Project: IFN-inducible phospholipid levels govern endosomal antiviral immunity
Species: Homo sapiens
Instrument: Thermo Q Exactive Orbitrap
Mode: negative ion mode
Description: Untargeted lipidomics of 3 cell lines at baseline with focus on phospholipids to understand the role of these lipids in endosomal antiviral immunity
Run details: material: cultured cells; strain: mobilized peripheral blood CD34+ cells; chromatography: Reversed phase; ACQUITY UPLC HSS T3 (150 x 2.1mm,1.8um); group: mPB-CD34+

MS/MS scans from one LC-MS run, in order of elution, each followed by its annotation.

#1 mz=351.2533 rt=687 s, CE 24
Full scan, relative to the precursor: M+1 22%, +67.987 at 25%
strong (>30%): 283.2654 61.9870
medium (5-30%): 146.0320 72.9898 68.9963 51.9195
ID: The ion is C19H36NaO4-. This ion alone may not settle the call.
Annotated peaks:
68.9963 CH2NaO2-
72.9898 H2NaO3-
283.2654 C18H35O2-

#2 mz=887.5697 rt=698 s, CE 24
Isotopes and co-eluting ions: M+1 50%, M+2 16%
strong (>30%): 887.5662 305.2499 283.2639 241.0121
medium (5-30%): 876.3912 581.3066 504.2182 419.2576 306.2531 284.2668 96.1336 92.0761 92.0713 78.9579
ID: Head-group and chain ions give phosphatidylinositol: PI 18:0_20:3, C47H85O13P, [M-H]-. Chain lengths come from the fragments; sn-positions and double-bond positions are open.
Annotated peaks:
241.0121 C6H10O8P-
283.2639 C18H35O2-
419.2576 C21H40O6P-
887.5662 C47H84O13P- precursor

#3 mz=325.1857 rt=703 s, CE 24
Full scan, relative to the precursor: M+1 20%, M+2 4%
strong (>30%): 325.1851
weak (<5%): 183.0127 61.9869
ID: The ion is C18H29O3S-.
Annotated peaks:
183.0127 C8H7O3S-
325.1851 C18H29O3S- precursor

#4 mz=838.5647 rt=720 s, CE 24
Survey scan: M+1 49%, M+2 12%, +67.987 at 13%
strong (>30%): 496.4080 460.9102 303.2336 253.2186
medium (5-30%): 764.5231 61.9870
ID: Lipid: PC 16:1_20:4 (C44H78NO8P, [M+CH3COO]-).
Annotated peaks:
303.2336 C20H31O2-
764.5231 C43H75NO8P-

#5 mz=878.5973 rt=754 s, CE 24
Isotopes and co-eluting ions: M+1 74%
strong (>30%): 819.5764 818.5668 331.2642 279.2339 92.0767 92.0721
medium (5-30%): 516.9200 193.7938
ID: Fragments are those of a phosphatidylcholine. Mass fits PC 18:2_22:4, C48H84NO8P, as [M+HCOO]-.
Annotated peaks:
92.0721 C3H10NO2-
279.2339 C18H31O2-
331.2642 C22H35O2-

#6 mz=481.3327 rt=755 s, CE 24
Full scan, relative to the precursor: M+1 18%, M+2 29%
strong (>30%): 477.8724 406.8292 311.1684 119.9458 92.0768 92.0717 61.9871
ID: No confident match or formula.

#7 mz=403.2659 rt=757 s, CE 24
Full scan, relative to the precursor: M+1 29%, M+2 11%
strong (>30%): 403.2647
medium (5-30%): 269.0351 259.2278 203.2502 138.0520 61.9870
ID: No annotation.

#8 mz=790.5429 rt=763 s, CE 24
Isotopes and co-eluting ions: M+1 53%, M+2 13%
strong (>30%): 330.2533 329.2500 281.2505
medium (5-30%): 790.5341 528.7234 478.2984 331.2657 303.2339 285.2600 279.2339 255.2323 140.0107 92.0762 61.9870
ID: Level 3: PE 18:1_22:5 | C45H78NO8P | [M-H]-.
Annotated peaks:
255.2323 C16H31O2-
279.2339 C18H31O2-
285.2600 C21H33-
303.2339 C20H31O2-
790.5341 C45H77NO8P- precursor

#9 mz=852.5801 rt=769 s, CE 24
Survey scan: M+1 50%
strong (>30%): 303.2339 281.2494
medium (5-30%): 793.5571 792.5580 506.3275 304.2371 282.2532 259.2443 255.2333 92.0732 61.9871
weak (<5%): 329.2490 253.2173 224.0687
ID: Fragments are those of a phosphatidylcholine. Mass fits PC 18:1_20:4, C46H82NO8P, as [M+HCOO]-.
Annotated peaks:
255.2333 C16H31O2-
259.2443 C19H31-
281.2494 C18H33O2-
303.2339 C20H31O2-
329.2490 C22H33O2-

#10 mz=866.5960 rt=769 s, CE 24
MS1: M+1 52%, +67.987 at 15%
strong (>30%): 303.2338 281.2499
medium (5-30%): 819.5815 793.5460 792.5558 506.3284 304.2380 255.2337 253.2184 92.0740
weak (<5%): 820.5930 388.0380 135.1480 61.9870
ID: Head-group and chain ions give phosphatidylcholine: PC 18:1_20:4, C46H82NO8P, [M+CH3COO]-.
Annotated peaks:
253.2184 C16H29O2-
255.2337 C16H31O2-
303.2338 C20H31O2-
792.5558 C45H79NO8P-

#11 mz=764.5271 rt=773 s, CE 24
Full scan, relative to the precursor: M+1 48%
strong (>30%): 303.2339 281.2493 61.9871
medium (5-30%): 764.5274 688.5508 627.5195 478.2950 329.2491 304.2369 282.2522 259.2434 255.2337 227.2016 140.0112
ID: Fragments are those of a phosphatidylethanolamine. Mass fits PE 18:1_20:4, C43H76NO8P, as [M-H]-. Chain lengths come from the fragments; sn-positions and double-bond positions are open.
Annotated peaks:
140.0112 C2H7NO4P-
227.2016 C14H27O2-
255.2337 C16H31O2-
259.2434 C19H31-
281.2493 C18H33O2-
303.2339 C20H31O2-
329.2491 C22H33O2-
478.2950 C23H45NO7P-
764.5274 C43H75NO8P- precursor

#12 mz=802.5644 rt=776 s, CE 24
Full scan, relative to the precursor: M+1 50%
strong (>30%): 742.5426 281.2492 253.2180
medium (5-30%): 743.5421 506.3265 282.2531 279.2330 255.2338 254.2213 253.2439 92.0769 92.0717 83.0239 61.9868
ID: Head-group and chain ions give phosphatidylcholine: PC 16:1_18:1, C42H80NO8P, [M+HCOO]-.
Annotated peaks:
92.0717 C3H10NO2-
253.2180 C16H29O2-
255.2338 C16H31O2-
279.2330 C18H31O2-
281.2492 C18H33O2-
506.3265 C25H49NO7P-

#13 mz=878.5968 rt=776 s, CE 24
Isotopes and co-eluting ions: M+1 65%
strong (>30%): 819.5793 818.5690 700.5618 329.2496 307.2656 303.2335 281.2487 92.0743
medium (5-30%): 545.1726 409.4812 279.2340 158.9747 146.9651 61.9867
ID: phosphatidylcholine; PC 40:6; C48H84NO8P; [M+HCOO]-. Sum composition; the individual chains are not resolved.
Annotated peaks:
279.2340 C18H31O2-
281.2487 C18H33O2-
303.2335 C20H31O2-
329.2496 C22H33O2-
818.5690 C47H81NO8P-
819.5793 C47H82NO8P-•

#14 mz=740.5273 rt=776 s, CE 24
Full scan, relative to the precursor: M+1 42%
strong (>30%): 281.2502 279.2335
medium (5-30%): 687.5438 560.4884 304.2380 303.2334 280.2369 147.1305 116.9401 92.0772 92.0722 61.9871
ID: Ion C41H75NO8P-, likely [M-H]- of C41H76NO8P; structure open. Likely class: Glycerophospholipids.
Annotated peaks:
92.0722 C3H10NO2-
279.2335 C18H31O2-
303.2334 C20H31O2-

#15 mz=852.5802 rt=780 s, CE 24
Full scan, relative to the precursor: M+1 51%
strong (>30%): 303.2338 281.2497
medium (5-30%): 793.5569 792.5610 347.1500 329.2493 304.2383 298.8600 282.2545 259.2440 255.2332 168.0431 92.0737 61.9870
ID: The ion is C47H83NO10P-.
Annotated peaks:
168.0431 C4H11NO4P-
255.2332 C16H31O2-
259.2440 C19H31-
281.2497 C18H33O2-
303.2338 C20H31O2-
329.2493 C22H33O2-
347.1500 C19H23O6-

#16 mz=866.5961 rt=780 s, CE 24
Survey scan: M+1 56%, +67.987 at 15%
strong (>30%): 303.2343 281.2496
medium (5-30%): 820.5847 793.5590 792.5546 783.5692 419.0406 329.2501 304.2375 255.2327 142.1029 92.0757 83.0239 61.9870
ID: Level 3: PC 38:5 | C46H82NO8P | [M+CH3COO]-.
Annotated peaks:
255.2327 C16H31O2-
281.2496 C18H33O2-
792.5546 C45H79NO8P-
820.5847 C47H83NO8P-

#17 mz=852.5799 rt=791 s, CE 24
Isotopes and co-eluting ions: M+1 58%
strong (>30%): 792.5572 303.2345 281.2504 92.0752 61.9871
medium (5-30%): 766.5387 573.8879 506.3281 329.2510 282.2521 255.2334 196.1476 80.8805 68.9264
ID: PC 18:1_20:4, C46H82NO8P, [M+HCOO]-; phosphatidylcholine by its class-specific fragments. Chain lengths come from the fragments; sn-positions and double-bond positions are open.
Annotated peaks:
255.2334 C16H31O2-
766.5387 C43H77NO8P-
792.5572 C45H79NO8P-

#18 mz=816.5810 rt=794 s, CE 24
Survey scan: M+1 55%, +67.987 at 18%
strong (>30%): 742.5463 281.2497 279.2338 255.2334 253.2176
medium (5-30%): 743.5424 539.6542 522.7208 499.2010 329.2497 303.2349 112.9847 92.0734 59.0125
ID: Ion C44H83NO10P-, likely [M+CH3COO]- of C42H80NO8P; structure open. Likely class: Glycerophospholipids.
Annotated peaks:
253.2176 C16H29O2-
255.2334 C16H31O2-
279.2338 C18H31O2-
281.2497 C18H33O2-
329.2497 C22H33O2-

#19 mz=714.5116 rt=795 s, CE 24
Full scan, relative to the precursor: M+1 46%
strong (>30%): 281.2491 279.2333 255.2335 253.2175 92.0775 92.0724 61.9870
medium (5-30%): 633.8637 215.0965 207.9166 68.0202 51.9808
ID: The ion is C39H73NO8P-.
Annotated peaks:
92.0724 C3H10NO2-
253.2175 C16H29O2-
255.2335 C16H31O2-
279.2333 C18H31O2-
281.2491 C18H33O2-

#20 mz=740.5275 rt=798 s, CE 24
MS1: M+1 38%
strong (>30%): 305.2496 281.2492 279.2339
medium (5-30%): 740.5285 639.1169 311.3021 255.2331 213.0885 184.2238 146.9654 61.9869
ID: The ion is C41H75NO8P-. Likely class: Glycerophospholipids.
Annotated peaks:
255.2331 C16H31O2-
279.2339 C18H31O2-
281.2492 C18H33O2-
305.2496 C20H33O2-
740.5285 C41H75NO8P- precursor

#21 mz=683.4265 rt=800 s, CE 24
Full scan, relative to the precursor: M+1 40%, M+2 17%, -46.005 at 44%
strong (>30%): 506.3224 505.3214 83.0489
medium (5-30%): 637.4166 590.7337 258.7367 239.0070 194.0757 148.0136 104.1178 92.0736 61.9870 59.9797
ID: The ion is best explained as C36H53F2N8O3-.
Annotated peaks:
637.4166 C35H51F2N8O-

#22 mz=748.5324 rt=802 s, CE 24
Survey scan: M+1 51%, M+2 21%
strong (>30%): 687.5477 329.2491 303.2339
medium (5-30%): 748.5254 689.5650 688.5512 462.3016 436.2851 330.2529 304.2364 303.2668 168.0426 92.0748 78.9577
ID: Ion C43H75NO7P-, likely [M-H]- of C43H76NO7P; structure open.
Annotated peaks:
168.0426 C4H11NO4P-
303.2339 C20H31O2-
329.2491 C22H33O2-
748.5254 C43H75NO7P- precursor

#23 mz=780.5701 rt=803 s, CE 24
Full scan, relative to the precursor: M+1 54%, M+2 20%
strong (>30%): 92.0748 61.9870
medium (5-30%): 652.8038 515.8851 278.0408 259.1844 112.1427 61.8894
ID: Not annotated.

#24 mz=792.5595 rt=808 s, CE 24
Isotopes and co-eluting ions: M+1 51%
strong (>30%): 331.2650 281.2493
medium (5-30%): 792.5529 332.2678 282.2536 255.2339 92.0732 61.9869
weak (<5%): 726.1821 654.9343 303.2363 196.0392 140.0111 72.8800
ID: Level 3: PE 18:1_22:4 | C45H80NO8P | [M-H]-.
Annotated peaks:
140.0111 C2H7NO4P-
255.2339 C16H31O2-
281.2493 C18H33O2-
331.2650 C22H35O2-
792.5529 C45H79NO8P- precursor

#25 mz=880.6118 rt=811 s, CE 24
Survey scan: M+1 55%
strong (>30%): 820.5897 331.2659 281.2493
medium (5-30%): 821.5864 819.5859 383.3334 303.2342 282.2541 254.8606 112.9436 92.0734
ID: Head-group and chain ions give phosphatidylcholine: PC 18:1_22:4, C48H86NO8P, [M+HCOO]-.
Annotated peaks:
281.2493 C18H33O2-
303.2342 C20H31O2-

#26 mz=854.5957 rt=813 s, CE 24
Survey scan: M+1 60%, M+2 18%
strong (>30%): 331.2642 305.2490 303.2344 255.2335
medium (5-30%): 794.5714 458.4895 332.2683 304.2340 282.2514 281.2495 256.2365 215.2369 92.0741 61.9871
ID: PC 38:4, C46H84NO8P, [M+HCOO]-; phosphatidylcholine by its class-specific fragments.
Annotated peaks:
255.2335 C16H31O2-
281.2495 C18H33O2-
305.2490 C20H33O2-
331.2642 C22H35O2-
794.5714 C45H81NO8P-

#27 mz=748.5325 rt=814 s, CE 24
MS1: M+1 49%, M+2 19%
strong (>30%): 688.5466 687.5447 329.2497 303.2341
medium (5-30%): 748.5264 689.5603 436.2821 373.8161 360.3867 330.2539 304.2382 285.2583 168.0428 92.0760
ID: The ion is C43H75NO7P-. Likely class: Glycerophospholipids.
Annotated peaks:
168.0428 C4H11NO4P-
285.2583 C21H33-
303.2341 C20H31O2-
329.2497 C22H33O2-
748.5264 C43H75NO7P- precursor

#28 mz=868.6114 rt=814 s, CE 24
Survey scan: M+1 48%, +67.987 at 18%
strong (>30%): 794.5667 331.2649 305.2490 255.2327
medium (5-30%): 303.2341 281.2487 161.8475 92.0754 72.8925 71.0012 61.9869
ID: Level 3: PC 38:4 | C46H84NO8P | [M+CH3COO]-.
Annotated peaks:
255.2327 C16H31O2-
281.2487 C18H33O2-
303.2341 C20H31O2-
305.2490 C20H33O2-
331.2649 C22H35O2-

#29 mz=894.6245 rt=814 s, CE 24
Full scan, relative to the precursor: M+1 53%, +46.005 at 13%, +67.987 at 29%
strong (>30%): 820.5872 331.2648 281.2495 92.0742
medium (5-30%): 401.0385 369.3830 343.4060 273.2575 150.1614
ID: Level 3: PC 18:1_22:4 | C48H86NO8P | [M+CH3COO]-.
Annotated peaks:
281.2495 C18H33O2-
331.2648 C22H35O2-
820.5872 C47H83NO8P-

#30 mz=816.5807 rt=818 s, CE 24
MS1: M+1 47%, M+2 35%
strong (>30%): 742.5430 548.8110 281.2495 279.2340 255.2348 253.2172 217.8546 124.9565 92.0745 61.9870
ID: Lipid: PC 16:1_18:1 (C42H80NO8P, [M+CH3COO]-).
Annotated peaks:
253.2172 C16H29O2-
279.2340 C18H31O2-
281.2495 C18H33O2-
